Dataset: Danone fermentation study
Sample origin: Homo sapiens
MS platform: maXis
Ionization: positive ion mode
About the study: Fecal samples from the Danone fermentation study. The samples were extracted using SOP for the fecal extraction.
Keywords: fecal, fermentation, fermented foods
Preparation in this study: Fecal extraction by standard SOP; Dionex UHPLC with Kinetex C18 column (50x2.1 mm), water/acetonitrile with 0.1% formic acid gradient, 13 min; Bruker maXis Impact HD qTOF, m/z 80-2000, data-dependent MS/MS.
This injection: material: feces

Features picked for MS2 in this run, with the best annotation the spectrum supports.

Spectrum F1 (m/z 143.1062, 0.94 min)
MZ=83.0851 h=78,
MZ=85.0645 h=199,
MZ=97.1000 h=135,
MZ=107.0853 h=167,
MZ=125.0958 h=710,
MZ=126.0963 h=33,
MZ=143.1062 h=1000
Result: Ion formula C8H15O2+; adduct and structure open. Class: Lactones. Confidence 1.00.
Fragment ions: 83.0851 C6H11+ (C2H4O2 lost); 85.0645 C5H9O+ (C3H6O lost); 107.0853 C8H11+ (2 H2O lost); 125.0958 C8H13O+ (H2O lost); 143.1062 C8H15O2+ precursor

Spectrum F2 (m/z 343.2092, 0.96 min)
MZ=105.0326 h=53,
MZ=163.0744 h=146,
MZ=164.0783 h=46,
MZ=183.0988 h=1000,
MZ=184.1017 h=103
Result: Ion formula C16H32NaO6+; adduct and structure open. Confidence 0.97.
Fragment ions: 105.0326 C7H5O+; 163.0744 C10H11O2+ (C6H21NaO4 lost); 183.0988 C8H16NaO3+ (C8H16O3 lost)

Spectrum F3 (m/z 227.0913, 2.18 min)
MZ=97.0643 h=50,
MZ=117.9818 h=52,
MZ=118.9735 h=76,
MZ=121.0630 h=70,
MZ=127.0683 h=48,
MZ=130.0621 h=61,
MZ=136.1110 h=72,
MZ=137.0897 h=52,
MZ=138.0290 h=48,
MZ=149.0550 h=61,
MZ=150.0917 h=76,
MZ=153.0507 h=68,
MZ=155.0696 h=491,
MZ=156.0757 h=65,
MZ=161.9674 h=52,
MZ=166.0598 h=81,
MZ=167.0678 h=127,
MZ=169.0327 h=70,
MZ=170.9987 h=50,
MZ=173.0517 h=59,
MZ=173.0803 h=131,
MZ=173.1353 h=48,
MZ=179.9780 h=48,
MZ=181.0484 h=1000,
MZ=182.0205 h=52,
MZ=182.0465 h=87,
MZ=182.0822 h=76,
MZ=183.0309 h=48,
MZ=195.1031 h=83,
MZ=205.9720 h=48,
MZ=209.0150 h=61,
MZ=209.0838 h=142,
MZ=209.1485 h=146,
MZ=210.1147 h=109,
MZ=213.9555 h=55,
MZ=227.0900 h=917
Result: Ion formula C11H15O5+; adduct and structure open. Confidence 0.94.
Ranked candidates for C11H14O5 [M+H]+: COc1cc(C(=O)CCO)cc(OC)c1O: 12%; ethyl 3,6-dihydroxy-4-methoxy-2-methylbenzoate, CCOC(=O)c1c(O)cc(OC)c(O)c1C: 3%; none of these: 85%
Fragment ions: 97.0643 C6H9O+ (C5H6O4 lost); 155.0696 C8H11O3+ (C3H4O2 lost); 173.0803 C8H13O4+ (C3H2O lost); 181.0484 C9H9O4+ (C2H6O lost); 227.0900 C11H15O5+ precursor

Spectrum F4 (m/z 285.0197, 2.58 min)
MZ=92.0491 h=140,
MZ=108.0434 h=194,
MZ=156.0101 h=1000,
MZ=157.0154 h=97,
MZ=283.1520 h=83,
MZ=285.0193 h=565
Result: Neutral formula C10H9ClN4O2S ([M+H]+); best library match Sulfachloropyridazine, SMILES Nc1ccc(S(=O)(=O)Nc2ccc(Cl)nn2)cc1. Alternative with the same formula: Sulfaclozine (Nc1ccc(S(=O)(=O)Nc2cncc(Cl)n2)cc1).
Fragment ions: 92.0491 C6H6N+ (C4H4ClN3O2S lost); 108.0434 C6H6NO+ (C4H4ClN3OS lost); 156.0101 C4H4N4OS+•; 285.0193 C10H10ClN4O2S+ precursor

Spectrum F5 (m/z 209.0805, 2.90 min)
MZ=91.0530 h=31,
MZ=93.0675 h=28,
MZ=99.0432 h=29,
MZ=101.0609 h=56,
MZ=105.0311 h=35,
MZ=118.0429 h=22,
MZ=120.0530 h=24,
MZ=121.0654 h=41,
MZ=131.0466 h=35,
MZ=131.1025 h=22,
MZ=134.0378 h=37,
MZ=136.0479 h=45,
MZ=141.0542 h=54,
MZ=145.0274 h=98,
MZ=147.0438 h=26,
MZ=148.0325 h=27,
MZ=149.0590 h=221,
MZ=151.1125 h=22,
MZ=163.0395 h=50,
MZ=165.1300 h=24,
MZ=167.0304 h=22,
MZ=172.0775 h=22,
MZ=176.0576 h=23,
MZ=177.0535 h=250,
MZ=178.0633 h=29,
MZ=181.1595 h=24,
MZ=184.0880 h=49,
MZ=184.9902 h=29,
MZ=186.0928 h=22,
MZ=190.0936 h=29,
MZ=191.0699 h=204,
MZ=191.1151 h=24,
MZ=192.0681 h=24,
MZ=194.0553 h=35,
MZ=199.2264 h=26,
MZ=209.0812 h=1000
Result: Ion formula C11H13O4+; adduct and structure open. Confidence 1.00.
Ranked candidates for C11H12O4 [M+H]+: Sinapaldehyde, COc1cc(C=CC=O)cc(OC)c1O: 26%; COC(=O)C1=CC2OC1(C)C1(CC1)C2=O: 4%; none of these: 70%
Fragment ions: 99.0432 C5H7O2+ (C6H6O2 lost); 121.0654 C8H9O+ (C3H4O3 lost); 141.0542 C7H9O3+ (C4H4O lost); 145.0274 C9H5O2+ (C2H8O2 lost); 147.0438 C9H7O2+ (C2H6O2 lost); 149.0590 C9H9O2+ (C2H4O2 lost); 163.0395 C9H7O3+ (C2H6O lost); 177.0535 C10H9O3+ (CH4O lost); 191.0699 C11H11O3+ (H2O lost); 209.0812 C11H13O4+ precursor

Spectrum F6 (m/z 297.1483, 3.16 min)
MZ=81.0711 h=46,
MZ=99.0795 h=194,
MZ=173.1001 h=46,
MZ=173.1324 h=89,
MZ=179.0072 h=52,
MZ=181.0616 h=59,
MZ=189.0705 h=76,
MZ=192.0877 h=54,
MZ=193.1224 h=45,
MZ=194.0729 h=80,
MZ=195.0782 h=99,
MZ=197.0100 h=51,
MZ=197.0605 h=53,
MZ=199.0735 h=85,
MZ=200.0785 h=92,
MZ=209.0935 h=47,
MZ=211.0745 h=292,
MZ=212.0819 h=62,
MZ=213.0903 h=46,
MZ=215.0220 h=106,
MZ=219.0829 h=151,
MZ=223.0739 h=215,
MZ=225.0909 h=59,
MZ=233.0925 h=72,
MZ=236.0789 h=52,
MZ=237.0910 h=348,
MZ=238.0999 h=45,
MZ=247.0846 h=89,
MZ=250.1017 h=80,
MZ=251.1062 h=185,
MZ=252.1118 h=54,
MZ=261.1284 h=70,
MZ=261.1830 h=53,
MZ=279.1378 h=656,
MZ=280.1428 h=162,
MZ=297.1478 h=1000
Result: Likely formula C19H20O3 ([M+H]+, ion C19H21O3+). Confidence 0.90.
Ranked candidates for C19H20O3 [M+H]+: acerogenin E, O=C1CCCCc2ccc(O)c(c2)-c2cc(ccc2O)CC1: 16%; none of these: 84%
Fragment ions: 99.0795 C6H11O+ (C13H10O2 lost); 173.1324 C13H17+ (C6H4O3 lost); 193.1224 C12H17O2+ (C7H4O lost); 194.0729 C14H10O+•; 197.0605 C13H9O2+ (C6H12O lost); 211.0745 C14H11O2+ (C5H10O lost); 213.0903 C14H13O2+ (C5H8O lost); 223.0739 C15H11O2+ (C4H10O lost); 225.0909 C15H13O2+ (C4H8O lost); 237.0910 C16H13O2+ (C3H8O lost); 251.1062 C17H15O2+ (C2H6O lost); 261.1284 C19H17O+ (2 H2O lost); 279.1378 C19H19O2+ (H2O lost); 297.1478 C19H21O3+ precursor

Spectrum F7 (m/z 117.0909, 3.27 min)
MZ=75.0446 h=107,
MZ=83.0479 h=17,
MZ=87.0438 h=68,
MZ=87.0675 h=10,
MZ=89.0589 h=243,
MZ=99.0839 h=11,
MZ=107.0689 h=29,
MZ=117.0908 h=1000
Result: Likely formula C6H12O2 ([M+H]+, ion C6H13O2+). Class: Fatty Acyls. Confidence 0.98.
Ranked candidates for C6H12O2 [M+H]+: hexanoate, CCCCCC(=O)O: 37%; 4-Methylvaleric acid, CC(C)CCC(=O)O: 7%; 2-Methylvaleric Acid, CCCC(C)C(=O)O: 4%; 2,2-dimethylbutyric acid, CCC(C)(C)C(=O)O: 3%; 2-ethylbutyric acid, CCC(CC)C(=O)O: 3%; none of these: 46%
Fragment ions: 75.0446 C3H7O2+ (C3H6 lost); 87.0438 C4H7O2+ (C2H6 lost); 89.0589 C4H9O2+ (C2H4 lost); 117.0908 C6H13O2+ precursor

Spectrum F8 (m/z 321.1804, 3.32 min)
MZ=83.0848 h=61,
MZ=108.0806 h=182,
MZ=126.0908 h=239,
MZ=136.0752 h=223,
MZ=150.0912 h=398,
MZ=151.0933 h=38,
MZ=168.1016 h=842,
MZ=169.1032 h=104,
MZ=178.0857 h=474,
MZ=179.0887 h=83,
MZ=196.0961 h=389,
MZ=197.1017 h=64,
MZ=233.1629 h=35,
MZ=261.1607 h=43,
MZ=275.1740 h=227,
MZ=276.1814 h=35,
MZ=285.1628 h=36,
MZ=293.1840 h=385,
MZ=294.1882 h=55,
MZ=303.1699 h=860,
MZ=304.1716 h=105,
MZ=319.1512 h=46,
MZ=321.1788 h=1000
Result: Likely formula C17H24N2O4 ([M+H]+, ion C17H25N2O4+). Confidence 0.90.
Fragment ions: 83.0848 C6H11+; 108.0806 C7H10N+; 126.0908 C7H12NO+ (C10H13NO3 lost); 136.0752 C8H10NO+ (C9H15NO3 lost); 150.0912 C9H12NO+ (C8H13NO3 lost); 168.1016 C9H14NO2+ (C8H11NO2 lost); 178.0857 C10H12NO2+ (C7H13NO2 lost); 196.0961 C10H14NO3+ (C7H11NO lost); 261.1607 C15H21N2O2+ (C2H4O2 lost); 275.1740 C16H23N2O2+ (CH2O2 lost); 293.1840 C16H25N2O3+ (CO lost); 303.1699 C17H23N2O3+ (H2O lost); 321.1788 C17H25N2O4+ precursor

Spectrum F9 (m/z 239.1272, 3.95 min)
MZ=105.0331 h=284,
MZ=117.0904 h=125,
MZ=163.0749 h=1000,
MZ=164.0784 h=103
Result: Likely formula C13H18O4 ([M+H]+, ion C13H19O4+). Class: Benzene and substituted derivatives. Confidence 1.00.
Ranked candidates for C13H18O4 [M+H]+: 1-(2-hydroxypropoxy)propan-2-yl benzoate, CC(O)COCC(C)OC(=O)c1ccccc1: 30%; 3-(3-hydroxypropoxy)propyl benzoate, O=C(OCCCOCCCO)c1ccccc1: 12%; 2-(2-hydroxypropoxy)propyl benzoate, CC(O)COC(C)COC(=O)c1ccccc1: 6%; 1-(1-hydroxypropan-2-yloxy)propan-2-yl benzoate, CC(CO)OCC(C)OC(=O)c1ccccc1: 6%; 2-(1-hydroxypropan-2-yloxy)propyl benzoate, CC(CO)OC(C)COC(=O)c1ccccc1: 3%; none of these: 43%
Fragment ions: 105.0331 C7H5O+ (C6H14O3 lost); 117.0904 C6H13O2+ (C7H6O2 lost); 163.0749 C10H11O2+ (C3H8O2 lost)

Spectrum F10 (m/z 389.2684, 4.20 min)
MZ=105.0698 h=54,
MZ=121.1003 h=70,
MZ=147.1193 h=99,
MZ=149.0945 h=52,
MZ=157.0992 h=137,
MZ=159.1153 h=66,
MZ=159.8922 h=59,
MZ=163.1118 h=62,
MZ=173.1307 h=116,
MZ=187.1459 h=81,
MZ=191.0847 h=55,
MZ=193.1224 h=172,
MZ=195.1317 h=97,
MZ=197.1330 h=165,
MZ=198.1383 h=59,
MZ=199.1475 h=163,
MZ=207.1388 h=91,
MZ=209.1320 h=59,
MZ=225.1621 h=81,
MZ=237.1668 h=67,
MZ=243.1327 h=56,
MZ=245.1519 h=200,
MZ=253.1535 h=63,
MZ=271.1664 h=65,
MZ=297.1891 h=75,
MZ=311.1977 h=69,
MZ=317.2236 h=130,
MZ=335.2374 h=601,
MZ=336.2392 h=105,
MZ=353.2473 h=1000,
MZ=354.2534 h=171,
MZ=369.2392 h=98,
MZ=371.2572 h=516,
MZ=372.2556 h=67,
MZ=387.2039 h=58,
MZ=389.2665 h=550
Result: Ion formula C24H37O4+; adduct and structure open. Class: Steroids and steroid derivatives. Confidence 1.00.
Fragment ions: 105.0698 C8H9+; 121.1003 C9H13+; 163.1118 C11H15O+; 191.0847 C15H11+ (C9H26O4 lost); 193.1224 C12H17O2+ (C12H20O2 lost); 197.1330 C15H17+ (C9H20O4 lost); 199.1475 C15H19+ (C9H18O4 lost); 207.1388 C13H19O2+ (C11H18O2 lost); 209.1320 C16H17+ (C8H20O4 lost); 245.1519 C16H21O2+ (C8H16O2 lost); 335.2374 C24H31O+ (3 H2O lost); 353.2473 C24H33O2+ (2 H2O lost); 371.2572 C24H35O3+ (H2O lost); 389.2665 C24H37O4+ precursor

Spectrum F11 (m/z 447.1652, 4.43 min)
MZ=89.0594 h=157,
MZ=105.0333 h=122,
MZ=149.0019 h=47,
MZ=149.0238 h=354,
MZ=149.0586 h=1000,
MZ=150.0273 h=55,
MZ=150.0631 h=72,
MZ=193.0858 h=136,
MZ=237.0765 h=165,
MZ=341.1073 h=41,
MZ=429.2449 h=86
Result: Likely formula C23H26O9 ([M+H]+, ion C23H27O9+). Class: Benzene and substituted derivatives. Confidence 0.92.
Ranked candidates for C23H26O9 [M+H]+: O=C(OCCOCCOC(=O)c1ccccc1C(=O)OCCOCCO)c1ccccc1 (in silico): 22%; none of these: 78%
Fragment ions: 89.0594 C4H9O2+; 105.0333 C7H5O+; 149.0238 C8H5O3+; 149.0586 C9H9O2+; 193.0858 C11H13O3+; 237.0765 C12H13O5+

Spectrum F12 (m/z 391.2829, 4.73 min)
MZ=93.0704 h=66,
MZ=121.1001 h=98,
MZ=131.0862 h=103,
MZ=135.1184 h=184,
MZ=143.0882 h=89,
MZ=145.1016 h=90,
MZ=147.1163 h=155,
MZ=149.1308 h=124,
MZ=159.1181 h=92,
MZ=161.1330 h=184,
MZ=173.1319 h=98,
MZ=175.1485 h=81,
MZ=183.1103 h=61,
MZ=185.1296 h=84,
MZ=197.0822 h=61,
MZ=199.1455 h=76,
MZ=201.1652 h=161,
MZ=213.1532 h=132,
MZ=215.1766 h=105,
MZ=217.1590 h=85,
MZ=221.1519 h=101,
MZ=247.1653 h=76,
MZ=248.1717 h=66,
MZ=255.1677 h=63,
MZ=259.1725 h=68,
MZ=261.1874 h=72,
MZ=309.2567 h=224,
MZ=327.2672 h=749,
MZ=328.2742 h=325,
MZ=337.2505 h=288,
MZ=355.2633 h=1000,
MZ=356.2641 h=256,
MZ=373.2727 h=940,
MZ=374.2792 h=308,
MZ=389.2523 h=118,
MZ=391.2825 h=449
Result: Formula C24H38O4, ion [M+H]+. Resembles 12-Ketolithocholic acid (CC(CCC(=O)O)C1CCC2C3CCC4CC(O)CCC4(C)C3CC(=O)C12C) but not peak for peak; possibly an isomer.
Fragment ions: 121.1001 C9H13+; 131.0862 C10H11+; 145.1016 C11H13+; 147.1163 C11H15+; 161.1330 C12H17+; 173.1319 C13H17+; 175.1485 C13H19+; 309.2567 C23H33+ (CH6O4 lost); 327.2672 C23H35O+ (CH2O2 + H2O lost); 328.2742 C23H36O+•; 337.2505 C24H33O+ (3 H2O lost); 355.2633 C24H35O2+ (2 H2O lost); 373.2727 C24H37O3+ (H2O lost); 391.2825 C24H39O4+ precursor

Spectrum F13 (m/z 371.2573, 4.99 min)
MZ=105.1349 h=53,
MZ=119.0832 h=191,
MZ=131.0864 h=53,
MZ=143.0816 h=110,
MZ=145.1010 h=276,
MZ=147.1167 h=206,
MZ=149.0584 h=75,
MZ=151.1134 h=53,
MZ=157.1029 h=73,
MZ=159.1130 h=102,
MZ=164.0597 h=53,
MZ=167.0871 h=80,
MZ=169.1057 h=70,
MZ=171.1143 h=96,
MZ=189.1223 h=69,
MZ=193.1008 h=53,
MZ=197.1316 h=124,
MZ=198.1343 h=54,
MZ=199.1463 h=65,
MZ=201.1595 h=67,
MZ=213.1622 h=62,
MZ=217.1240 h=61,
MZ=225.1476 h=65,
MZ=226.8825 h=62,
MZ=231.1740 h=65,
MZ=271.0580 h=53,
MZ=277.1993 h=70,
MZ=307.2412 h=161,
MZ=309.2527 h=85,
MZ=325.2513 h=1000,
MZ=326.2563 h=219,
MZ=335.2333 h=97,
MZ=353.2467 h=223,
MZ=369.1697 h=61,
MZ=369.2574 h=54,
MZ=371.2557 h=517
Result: Ion formula C24H35O3+; adduct and structure open. Confidence 1.00.
Fragment ions: 145.1010 C11H13+; 147.1167 C11H15+; 193.1008 C15H13+ (C9H22O3 lost); 197.1316 C15H17+ (C9H18O3 lost); 225.1476 C13H21O3+ (C11H14 lost); 231.1740 C16H23O+ (C8H12O2 lost); 307.2412 C23H31+ (CH2O2 + H2O lost); 325.2513 C23H33O+ (CH2O2 lost); 353.2467 C24H33O2+ (H2O lost); 371.2557 C24H35O3+ precursor

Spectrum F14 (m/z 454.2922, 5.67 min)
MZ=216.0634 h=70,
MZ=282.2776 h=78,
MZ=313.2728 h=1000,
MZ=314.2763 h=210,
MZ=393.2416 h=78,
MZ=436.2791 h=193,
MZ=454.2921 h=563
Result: [M+H]+ of LPE 16:0, C21H44NO7P (rule-based lipid annotation).
Fragment ions: 216.0634 C5H15NO6P+; 282.2776 C18H36NO+ (C3H9O6P lost); 313.2728 C19H37O3+ (C2H8NO4P lost); 393.2416 C19H38O6P+ (C2H7NO lost); 436.2791 C21H43NO6P+ (H2O lost); 454.2921 C21H45NO7P+ precursor

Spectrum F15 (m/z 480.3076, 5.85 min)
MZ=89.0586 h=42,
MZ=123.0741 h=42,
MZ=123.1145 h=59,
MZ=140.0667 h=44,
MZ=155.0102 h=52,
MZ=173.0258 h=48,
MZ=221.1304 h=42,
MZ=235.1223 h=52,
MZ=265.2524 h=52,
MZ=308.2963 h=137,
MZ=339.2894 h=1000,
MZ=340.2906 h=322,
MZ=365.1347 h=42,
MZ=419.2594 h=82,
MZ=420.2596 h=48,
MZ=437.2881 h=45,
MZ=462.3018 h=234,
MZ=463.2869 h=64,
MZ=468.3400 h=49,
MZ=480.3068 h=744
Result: Level 3: LPE 18:1 | C23H46NO7P | [M+H]+.
Fragment ions: 89.0586 C4H9O2+; 155.0102 C3H8O5P+; 221.1304 C10H22O3P+; 265.2524 C18H33O+; 339.2894 C21H39O3+ (C2H8NO4P lost); 480.3068 C23H47NO7P+ precursor

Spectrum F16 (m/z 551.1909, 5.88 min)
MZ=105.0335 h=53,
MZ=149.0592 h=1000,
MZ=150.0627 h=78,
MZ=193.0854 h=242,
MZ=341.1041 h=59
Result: Likely formula C30H30O10 ([M+H]+, ion C30H31O10+). Confidence 0.98.
Ranked candidates for C30H30O10 [M+H]+: O=C(OCCOCCOC(=O)c1ccccc1C(=O)OCCOCCOC(=O)c1ccccc1)c1ccccc1 (in silico): 22%; none of these: 78%
Fragment ions: 105.0335 C7H5O+; 149.0592 C9H9O2+; 193.0854 C11H13O3+

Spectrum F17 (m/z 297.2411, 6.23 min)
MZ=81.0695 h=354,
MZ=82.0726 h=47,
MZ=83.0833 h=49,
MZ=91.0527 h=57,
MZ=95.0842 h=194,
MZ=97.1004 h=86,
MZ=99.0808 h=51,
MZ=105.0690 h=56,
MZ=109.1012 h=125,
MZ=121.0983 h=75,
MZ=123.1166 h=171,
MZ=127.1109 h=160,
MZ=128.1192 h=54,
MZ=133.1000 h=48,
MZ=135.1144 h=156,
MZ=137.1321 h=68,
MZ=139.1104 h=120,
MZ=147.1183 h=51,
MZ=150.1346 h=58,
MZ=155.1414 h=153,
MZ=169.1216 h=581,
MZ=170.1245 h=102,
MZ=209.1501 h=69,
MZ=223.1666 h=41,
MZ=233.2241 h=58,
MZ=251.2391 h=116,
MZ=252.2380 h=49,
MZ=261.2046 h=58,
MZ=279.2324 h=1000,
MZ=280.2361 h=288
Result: Ion formula C18H33O3+; adduct and structure open. Confidence 1.00.
Fragment ions: 81.0695 C6H9+; 97.1004 C7H13+; 99.0808 C6H11O+ (C12H22O2 lost); 105.0690 C8H9+ (C10H24O3 lost); 109.1012 C8H13+ (C10H20O3 lost); 123.1166 C9H15+ (C9H18O3 lost); 127.1109 C8H15O+ (C10H18O2 lost); 133.1000 C10H13+ (C8H20O3 lost); 137.1321 C10H17+ (C8H16O3 lost); 169.1216 C10H17O2+ (C8H16O lost); 279.2324 C18H31O2+ (H2O lost)

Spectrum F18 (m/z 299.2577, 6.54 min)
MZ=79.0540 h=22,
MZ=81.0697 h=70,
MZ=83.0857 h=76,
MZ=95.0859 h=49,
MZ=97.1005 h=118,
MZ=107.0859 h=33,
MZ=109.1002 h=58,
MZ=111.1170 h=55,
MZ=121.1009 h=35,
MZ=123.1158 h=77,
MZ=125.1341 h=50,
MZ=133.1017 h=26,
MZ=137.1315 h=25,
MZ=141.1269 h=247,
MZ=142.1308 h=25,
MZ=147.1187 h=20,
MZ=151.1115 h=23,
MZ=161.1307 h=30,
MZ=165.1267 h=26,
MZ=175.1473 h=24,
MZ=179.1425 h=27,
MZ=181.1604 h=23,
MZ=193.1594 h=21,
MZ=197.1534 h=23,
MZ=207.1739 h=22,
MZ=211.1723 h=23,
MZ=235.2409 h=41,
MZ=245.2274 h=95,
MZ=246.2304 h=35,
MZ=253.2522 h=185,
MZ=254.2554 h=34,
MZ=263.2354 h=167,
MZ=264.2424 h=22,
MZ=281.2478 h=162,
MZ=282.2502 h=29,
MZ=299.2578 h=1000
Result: Ion formula C18H35O3+; adduct and structure open. Class: Fatty Acyls. Confidence 1.00.
Fragment ions: 79.0540 C6H7+; 81.0697 C6H9+; 83.0857 C6H11+; 95.0859 C7H11+; 97.1005 C7H13+; 107.0859 C8H11+ (C10H24O3 lost); 109.1002 C8H13+ (C10H22O3 lost); 111.1170 C8H15+ (C10H20O3 lost); 121.1009 C9H13+ (C9H22O3 lost); 123.1158 C9H15+ (C9H20O3 lost); 133.1017 C10H13+ (C8H22O3 lost); 137.1315 C10H17+ (C8H18O3 lost); 141.1269 C9H17O+ (C9H18O2 lost); 151.1115 C10H15O+ (C8H20O2 lost); 197.1534 C12H21O2+ (C6H14O lost); 235.2409 C17H31+ (CH2O2 + H2O lost); 245.2274 C18H29+ (3 H2O lost); 253.2522 C17H33O+ (CH2O2 lost); 263.2354 C18H31O+ (2 H2O lost); 281.2478 C18H33O2+ (H2O lost); 299.2578 C18H35O3+ precursor
